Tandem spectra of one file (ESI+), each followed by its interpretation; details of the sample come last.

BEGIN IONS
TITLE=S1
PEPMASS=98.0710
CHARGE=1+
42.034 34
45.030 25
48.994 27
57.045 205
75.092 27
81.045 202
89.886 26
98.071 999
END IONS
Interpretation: Fragment formulas: 81.045 C4H5N2+, 57.045 C2H5N2+, 42.034 C2H4N+. Ion formula C4H8N3+; adduct and structure open. tR 1134 s. Energy setting: 50.

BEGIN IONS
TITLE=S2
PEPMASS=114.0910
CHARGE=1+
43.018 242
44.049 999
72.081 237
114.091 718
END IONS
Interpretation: Assigned ions: 72.081 C4H10N+, 44.049 C2H6N+, 43.018 C2H3O+. Ion formula C6H12NO+; adduct and structure open. tR 1134 s. Energy setting: 50.

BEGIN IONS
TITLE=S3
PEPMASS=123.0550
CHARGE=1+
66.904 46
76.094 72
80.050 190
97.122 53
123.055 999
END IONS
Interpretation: Ion formula C6H7N2O+; adduct and structure open. tR 1134 s. Energy setting: 50.
Ranked candidates for C6H6N2O [M+H]+: Nicotinamide, NC(=O)c1cccnc1, p=0.32; Isonicotinamide, NC(=O)c1ccncc1, p=0.09; 4H-pyrrolo[1,2-e][1,2,5]oxadiazine, C1=NOc2cccn2C1, p=0.07; none of these, p=0.52

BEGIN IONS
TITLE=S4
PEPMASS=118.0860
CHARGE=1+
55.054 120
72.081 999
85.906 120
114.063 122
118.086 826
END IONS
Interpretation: Peaks explained: 72.081 C4H10N+, 55.054 C4H7+. Ion formula C5H12NO2+; adduct and structure open. Class: Carboxylic acids and derivatives. tR 1133 s. Energy setting: 50.

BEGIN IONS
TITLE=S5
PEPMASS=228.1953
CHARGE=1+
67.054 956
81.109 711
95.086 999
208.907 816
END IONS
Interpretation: Ion formula C13H26NO2+; adduct and structure open. tR 1134 s. Energy setting: 50.

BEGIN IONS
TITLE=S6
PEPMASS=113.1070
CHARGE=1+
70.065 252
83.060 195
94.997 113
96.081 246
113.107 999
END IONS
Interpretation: Main product ions: 96.081 C6H10N+, 83.060 C4H7N2+, 70.065 C4H8N+. Ion formula C6H13N2+; adduct and structure open. tR 1136 s. Energy setting: 50.

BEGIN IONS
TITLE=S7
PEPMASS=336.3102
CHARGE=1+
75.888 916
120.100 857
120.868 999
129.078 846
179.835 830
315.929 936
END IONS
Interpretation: No annotation. tR 1133 s. Energy setting: 50.

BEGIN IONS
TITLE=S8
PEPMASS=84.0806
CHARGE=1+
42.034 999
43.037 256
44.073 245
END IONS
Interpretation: Ion formula C5H10N+; adduct and structure open. May be an in-source fragment. tR 1132 s. Energy setting: 50.

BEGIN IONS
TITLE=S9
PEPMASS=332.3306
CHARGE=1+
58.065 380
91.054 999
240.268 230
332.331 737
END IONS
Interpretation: Fragments: 240.268 C16H34N+, 91.054 C7H7+, 58.065 C3H8N+. Benzyl-dimethyl-tetradecylammonium, CCCCCCCCCCCCCC[N+](C)(C)Cc1ccccc1 or a close isomer (C23H42N, [M]+). Class: Benzene and substituted derivatives. tR 1135 s. Energy setting: 50.
Ranked candidates for C23H42N [M]+: Benzyl-dimethyl-tetradecylammonium, CCCCCCCCCCCCCC[N+](C)(C)Cc1ccccc1, p=0.97; none of these, p=0.03

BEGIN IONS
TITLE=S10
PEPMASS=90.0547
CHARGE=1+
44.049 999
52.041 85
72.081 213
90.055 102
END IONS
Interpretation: Ion formula C3H8NO2+; adduct and structure open. tR 1132 s. Energy setting: 50.
Ranked candidates for C3H7NO2 [M+H]+: Alanine, CC(N)C(=O)O, p=0.18; Sarcosine, CNCC(=O)O, p=0.03; none of these, p=0.79

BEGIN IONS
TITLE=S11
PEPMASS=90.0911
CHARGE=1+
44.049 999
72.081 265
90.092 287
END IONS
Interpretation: Fragments: 72.081 C4H10N+, 44.049 C2H6N+. Likely formula C4H11NO ([M+H]+, ion C4H12NO+). tR 1134 s. Energy setting: 50.
Ranked candidates for C4H11NO [M+H]+: Dimethylethanolamine, CN(C)CCO, p=0.40; 2-(ethylamino)ethanol, CCNCCO, p=0.12; 3-(methylamino)propan-1-ol, CNCCCO, p=0.04; none of these, p=0.44

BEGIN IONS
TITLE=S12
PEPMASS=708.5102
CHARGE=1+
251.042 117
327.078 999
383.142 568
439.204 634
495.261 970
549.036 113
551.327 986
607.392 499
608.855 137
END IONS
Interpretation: Unknown. tR 1135 s. Energy setting: 50.

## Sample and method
Mass spectrometer: Thermo Orbitrap Exploris 240
Sample: run type: blank
Dataset: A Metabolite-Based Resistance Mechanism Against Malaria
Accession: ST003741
